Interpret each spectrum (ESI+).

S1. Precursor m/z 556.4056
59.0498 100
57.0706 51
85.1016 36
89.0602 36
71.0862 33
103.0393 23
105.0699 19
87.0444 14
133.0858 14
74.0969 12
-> Ion C27H58NO10+, likely [M+NH4]+ of C27H54O10; structure open. RT = 10.1 min.
Annotated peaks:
  m/z 57.0706 C4H9+
  m/z 59.0498 C3H7O+
  m/z 71.0862 C5H11+
  m/z 85.1016 C6H13+
  m/z 87.0444 C4H7O2+
  m/z 89.0602 C4H9O2+
  m/z 103.0393 C4H7O3+
  m/z 105.0699 C8H9+
  m/z 133.0858 C6H13O3+

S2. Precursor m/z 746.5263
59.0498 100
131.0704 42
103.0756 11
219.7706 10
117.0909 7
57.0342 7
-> Ion C36H76NO14+, likely [M+NH4]+ of C36H72O14; structure open. RT = 9.5 min.
Possible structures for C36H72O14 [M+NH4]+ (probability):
  CC(O)COC(C)COC(C)COC(C)COC(C)COC(C)COC(C)COC(C)COC(C)COC(C)COC(C)COCCC(=O)O (15%)
  something else (85%)
Annotated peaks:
  m/z 57.0342 C3H5O+
  m/z 59.0498 C3H7O+
  m/z 103.0756 C5H11O2+
  m/z 117.0909 C6H13O2+
  m/z 131.0704 C6H11O3+

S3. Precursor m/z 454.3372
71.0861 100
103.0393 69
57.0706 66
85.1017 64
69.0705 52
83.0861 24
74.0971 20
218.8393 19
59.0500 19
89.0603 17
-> Ion formula C22H48NO8+; adduct and structure open. Class: Carboxylic acids and derivatives. RT = 9.7 min.
Annotated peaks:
  m/z 57.0706 C4H9+
  m/z 59.0500 C3H7O+
  m/z 69.0705 C5H9+
  m/z 71.0861 C5H11+
  m/z 83.0861 C6H11+
  m/z 85.1017 C6H13+
  m/z 89.0603 C4H9O2+
  m/z 103.0393 C4H7O3+

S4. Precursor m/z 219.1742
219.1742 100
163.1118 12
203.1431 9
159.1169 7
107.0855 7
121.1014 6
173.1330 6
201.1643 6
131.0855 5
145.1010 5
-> Ion formula C15H23O+; adduct and structure open. RT = 9.7 min.
Annotated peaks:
  m/z 107.0855 C8H11+ (loss of C7H12O)
  m/z 121.1014 C9H13+ (loss of C6H10O)
  m/z 131.0855 C10H11+ (loss of C5H12O)
  m/z 145.1010 C11H13+ (loss of C4H10O)
  m/z 159.1169 C12H15+ (loss of C3H8O)
  m/z 163.1118 C11H15O+ (loss of C4H8)
  m/z 173.1330 C13H17+ (loss of C2H6O)
  m/z 201.1643 C15H21+ (loss of H2O)
  m/z 203.1431 C14H19O+ (loss of CH4)
  m/z 219.1742 C15H23O+ precursor

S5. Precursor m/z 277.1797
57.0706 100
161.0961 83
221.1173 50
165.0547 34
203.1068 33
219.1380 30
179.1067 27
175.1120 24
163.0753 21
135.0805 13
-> Ion formula C17H25O3+; adduct and structure open. RT = 10.0 min.
Possible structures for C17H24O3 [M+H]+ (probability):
  CC(C)(C)C1=CC(=CC(=O)CO)C=C(C(C)(C)C)C1=O (10%)
  something else (90%)
Annotated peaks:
  m/z 57.0706 C4H9+
  m/z 135.0805 C9H11O+ (loss of C8H14O2)
  m/z 161.0961 C11H13O+ (loss of C6H12O2)
  m/z 163.0753 C10H11O2+ (loss of C7H14O)
  m/z 165.0547 C9H9O3+ (loss of C8H16)
  m/z 175.1120 C12H15O+ (loss of C5H10O2)
  m/z 179.1067 C11H15O2+ (loss of C6H10O)
  m/z 203.1068 C13H15O2+ (loss of C4H10O)
  m/z 219.1380 C14H19O2+ (loss of C3H6O)
  m/z 221.1173 C13H17O3+ (loss of C4H8)

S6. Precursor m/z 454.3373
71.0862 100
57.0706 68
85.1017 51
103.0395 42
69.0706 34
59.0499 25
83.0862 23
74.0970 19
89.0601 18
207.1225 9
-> Ion C22H48NO8+, likely [M+NH4]+ of C22H44O8; structure open. RT = 9.8 min.
Possible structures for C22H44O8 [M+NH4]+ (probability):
  CCCCCCCCCCOCCOCCOCCOCCOCCOCC(=O)O (14%)
  something else (86%)
Annotated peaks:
  m/z 57.0706 C4H9+
  m/z 59.0499 C3H7O+
  m/z 69.0706 C5H9+
  m/z 71.0862 C5H11+
  m/z 83.0862 C6H11+
  m/z 85.1017 C6H13+
  m/z 89.0601 C4H9O2+
  m/z 103.0395 C4H7O3+
  m/z 207.1225 C9H19O5+

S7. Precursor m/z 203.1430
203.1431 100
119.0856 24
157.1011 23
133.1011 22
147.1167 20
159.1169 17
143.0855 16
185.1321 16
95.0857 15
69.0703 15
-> Ion formula C14H19O+; adduct and structure open. RT = 9.8 min.
Annotated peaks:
  m/z 69.0703 C5H9+ (loss of C9H10O)
  m/z 95.0857 C7H11+ (loss of C7H8O)
  m/z 119.0856 C9H11+ (loss of C5H8O)
  m/z 133.1011 C10H13+ (loss of C4H6O)
  m/z 143.0855 C11H11+ (loss of C3H8O)
  m/z 147.1167 C11H15+ (loss of C3H4O)
  m/z 157.1011 C12H13+ (loss of C2H6O)
  m/z 159.1169 C12H15+ (loss of C2H4O)
  m/z 185.1321 C14H17+ (loss of H2O)
  m/z 203.1431 C14H19O+ precursor

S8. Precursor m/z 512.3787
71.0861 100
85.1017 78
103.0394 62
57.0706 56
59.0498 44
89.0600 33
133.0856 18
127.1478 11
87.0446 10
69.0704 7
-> Ion C25H54NO9+, likely [M+NH4]+ of C25H50O9; structure open. Class: Carboxylic acids and derivatives. RT = 10.1 min.
Annotated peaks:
  m/z 57.0706 C4H9+
  m/z 59.0498 C3H7O+
  m/z 69.0704 C5H9+
  m/z 71.0861 C5H11+
  m/z 85.1017 C6H13+
  m/z 87.0446 C4H7O2+
  m/z 89.0600 C4H9O2+
  m/z 103.0394 C4H7O3+
  m/z 127.1478 C9H19+
  m/z 133.0856 C6H13O3+

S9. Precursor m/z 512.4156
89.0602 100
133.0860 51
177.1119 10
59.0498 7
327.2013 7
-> Ion C26H58NO8+, likely [M+NH4]+ of C26H54O8; structure open. RT = 10.4 min.
Possible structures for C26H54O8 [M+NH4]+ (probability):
  Dodecylheptaglycol, CCCCCCCCCCCCOCCOCCOCCOCCOCCOCCOCCO (30%)
  CCCCCCCCCCC(C)OCCOCCOCCOCCOCCOCCOCCO (in silico) (5%)
  something else (65%)
Annotated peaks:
  m/z 59.0498 C3H7O+
  m/z 89.0602 C4H9O2+
  m/z 133.0860 C6H13O3+
  m/z 177.1119 C8H17O4+
  m/z 327.2013 C14H31O8+ (loss of C12H27N)

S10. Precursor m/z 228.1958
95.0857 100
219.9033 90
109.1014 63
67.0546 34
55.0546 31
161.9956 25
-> Ion formula C13H26NO2+; adduct and structure open. RT = 9.5 min.
Annotated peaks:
  m/z 55.0546 C4H7+ (loss of C9H19NO2)
  m/z 67.0546 C5H7+ (loss of C8H19NO2)
  m/z 95.0857 C7H11+ (loss of C6H15NO2)
  m/z 109.1014 C8H13+ (loss of C5H13NO2)

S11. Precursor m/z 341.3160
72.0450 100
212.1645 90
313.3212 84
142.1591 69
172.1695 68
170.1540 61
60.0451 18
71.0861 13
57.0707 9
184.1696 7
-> Ion C20H41N2O2+, likely [M+H]+ of C20H40N2O2; structure open. RT = 10.3 min.
Annotated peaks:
  m/z 57.0707 C4H9+
  m/z 60.0451 C2H6NO+
  m/z 71.0861 C5H11+
  m/z 72.0450 C3H6NO+
  m/z 142.1591 C9H20N+ (loss of C11H21NO2)
  m/z 170.1540 C10H20NO+ (loss of C10H21NO)
  m/z 172.1695 C10H22NO+ (loss of C10H19NO)
  m/z 184.1696 C11H22NO+ (loss of C9H19NO)
  m/z 212.1645 C12H22NO2+ (loss of C8H19N)
  m/z 313.3212 C19H41N2O+ (loss of CO)

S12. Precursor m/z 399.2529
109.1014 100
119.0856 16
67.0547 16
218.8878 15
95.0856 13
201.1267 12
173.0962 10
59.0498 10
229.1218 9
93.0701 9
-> Ion formula C25H35O4+; adduct and structure open. RT = 9.7 min.
Annotated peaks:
  m/z 59.0498 C3H7O+
  m/z 67.0547 C5H7+
  m/z 93.0701 C7H9+
  m/z 95.0856 C7H11+
  m/z 109.1014 C8H13+
  m/z 119.0856 C9H11+
  m/z 173.0962 C12H13O+
  m/z 201.1267 C14H17O+ (loss of C11H18O3)
  m/z 229.1218 C15H17O2+ (loss of C10H18O2)

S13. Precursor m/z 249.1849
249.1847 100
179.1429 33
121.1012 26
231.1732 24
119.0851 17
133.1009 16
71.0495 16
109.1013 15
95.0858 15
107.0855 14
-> Ion formula C16H25O2+; adduct and structure open. RT = 9.5 min.
Annotated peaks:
  m/z 71.0495 C4H7O+ (loss of C12H18O)
  m/z 95.0858 C7H11+ (loss of C9H14O2)
  m/z 107.0855 C8H11+ (loss of C8H14O2)
  m/z 109.1013 C8H13+ (loss of C8H12O2)
  m/z 119.0851 C9H11+ (loss of C7H14O2)
  m/z 121.1012 C9H13+ (loss of C7H12O2)
  m/z 133.1009 C10H13+ (loss of C6H12O2)
  m/z 179.1429 C12H19O+ (loss of C4H6O)
  m/z 249.1847 C16H25O2+ precursor

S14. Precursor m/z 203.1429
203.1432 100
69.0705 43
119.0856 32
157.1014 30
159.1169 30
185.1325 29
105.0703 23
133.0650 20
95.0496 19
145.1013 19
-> Ion formula C14H19O+; adduct and structure open. RT = 9.7 min.
Annotated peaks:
  m/z 69.0705 C5H9+ (loss of C9H10O)
  m/z 95.0496 C6H7O+ (loss of C8H12)
  m/z 105.0703 C8H9+ (loss of C6H10O)
  m/z 119.0856 C9H11+ (loss of C5H8O)
  m/z 133.0650 C9H9O+ (loss of C5H10)
  m/z 145.1013 C11H13+ (loss of C3H6O)
  m/z 157.1014 C12H13+ (loss of C2H6O)
  m/z 159.1169 C12H15+ (loss of C2H4O)
  m/z 185.1325 C14H17+ (loss of H2O)
  m/z 203.1432 C14H19O+ precursor

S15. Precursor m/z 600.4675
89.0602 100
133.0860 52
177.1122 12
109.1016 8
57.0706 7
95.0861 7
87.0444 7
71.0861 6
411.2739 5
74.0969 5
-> Ion formula C30H66NO10+; adduct and structure open. RT = 10.3 min.
Annotated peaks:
  m/z 57.0706 C4H9+
  m/z 71.0861 C5H11+
  m/z 87.0444 C4H7O2+
  m/z 89.0602 C4H9O2+
  m/z 95.0861 C7H11+
  m/z 109.1016 C8H13+
  m/z 133.0860 C6H13O3+
  m/z 177.1122 C8H17O4+

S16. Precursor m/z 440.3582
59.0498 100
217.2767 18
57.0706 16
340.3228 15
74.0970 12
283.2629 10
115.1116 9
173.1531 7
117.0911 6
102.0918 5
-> Ion C22H50NO7+, likely [M+NH4]+ of C22H46O7; structure open. Class: Organooxygen compounds. RT = 9.6 min.
Possible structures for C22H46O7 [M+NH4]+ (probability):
  CCCCOCC(C)OCC(C)OCC(C)OCC(C)OCC(C)OCC(C)O (44%)
  CCCCOC(C)COC(C)COC(C)COC(C)COC(C)COC(C)CO (14%)
  CC(C)COC(C)COC(C)COC(C)COC(C)COC(C)COC(C)CO (5%)
  something else (37%)
Annotated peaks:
  m/z 57.0706 C4H9+
  m/z 59.0498 C3H7O+
  m/z 115.1116 C7H15O+
  m/z 117.0911 C6H13O2+
  m/z 173.1531 C10H21O2+

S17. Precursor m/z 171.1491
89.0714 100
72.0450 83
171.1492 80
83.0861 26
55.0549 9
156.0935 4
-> Ion C9H19N2O+, likely [M+H]+ of C9H18N2O; structure open. RT = 9.8 min.
Possible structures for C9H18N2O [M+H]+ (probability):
  3-Cyclohexyl-1,1-dimethylurea, CN(C)C(=O)NC1CCCCC1 (24%)
  something else (76%)
Annotated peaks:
  m/z 55.0549 C4H7+ (loss of C5H12N2O)
  m/z 72.0450 C3H6NO+ (loss of C6H13N)
  m/z 83.0861 C6H11+ (loss of C3H8N2O)
  m/z 89.0714 C3H9N2O+ (loss of C6H10)
  m/z 171.1492 C9H19N2O+ precursor

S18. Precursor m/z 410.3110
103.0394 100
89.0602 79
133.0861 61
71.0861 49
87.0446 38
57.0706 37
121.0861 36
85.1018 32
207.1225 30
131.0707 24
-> Ion formula C20H44NO7+; adduct and structure open. RT = 9.9 min.
Annotated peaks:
  m/z 57.0706 C4H9+
  m/z 71.0861 C5H11+
  m/z 85.1018 C6H13+
  m/z 87.0446 C4H7O2+
  m/z 89.0602 C4H9O2+
  m/z 103.0394 C4H7O3+
  m/z 121.0861 C5H13O3+
  m/z 131.0707 C6H11O3+
  m/z 133.0861 C6H13O3+
  m/z 207.1225 C9H19O5+

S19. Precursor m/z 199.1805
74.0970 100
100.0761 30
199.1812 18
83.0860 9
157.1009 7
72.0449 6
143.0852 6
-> Ion C11H23N2O+, likely [M+H]+ of C11H22N2O; structure open. RT = 9.5 min.
Possible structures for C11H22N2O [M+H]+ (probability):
  3-cyclohexyl-1,1-diethylurea, CCN(CC)C(=O)NC1CCCCC1 (20%)
  something else (80%)
Annotated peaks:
  m/z 72.0449 C3H6NO+ (loss of C8H17N)
  m/z 74.0970 C4H12N+ (loss of C7H11NO)
  m/z 83.0860 C6H11+ (loss of C5H12N2O)
  m/z 100.0761 C5H10NO+ (loss of C6H13N)
  m/z 199.1812 C11H23N2O+ precursor

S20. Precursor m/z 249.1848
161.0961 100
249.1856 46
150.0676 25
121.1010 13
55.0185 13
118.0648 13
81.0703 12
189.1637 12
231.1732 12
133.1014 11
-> Ion formula C16H25O2+; adduct and structure open. RT = 9.9 min.
Annotated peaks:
  m/z 55.0185 C3H3O+ (loss of C13H22O)
  m/z 81.0703 C6H9+ (loss of C10H16O2)
  m/z 121.1010 C9H13+ (loss of C7H12O2)
  m/z 133.1014 C10H13+ (loss of C6H12O2)
  m/z 150.0676 C9H10O2+•
  m/z 161.0961 C11H13O+ (loss of C5H12O)
  m/z 189.1637 C14H21+ (loss of C2H4O2)
  m/z 249.1856 C16H25O2+ precursor

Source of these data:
Source given for the study: environmental samples
MS platform: Q Exactive HF
Preparation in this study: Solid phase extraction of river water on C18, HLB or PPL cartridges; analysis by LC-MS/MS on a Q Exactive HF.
Run details: material: river water dissolved organic matter; extract: C18 solid phase extraction
Title: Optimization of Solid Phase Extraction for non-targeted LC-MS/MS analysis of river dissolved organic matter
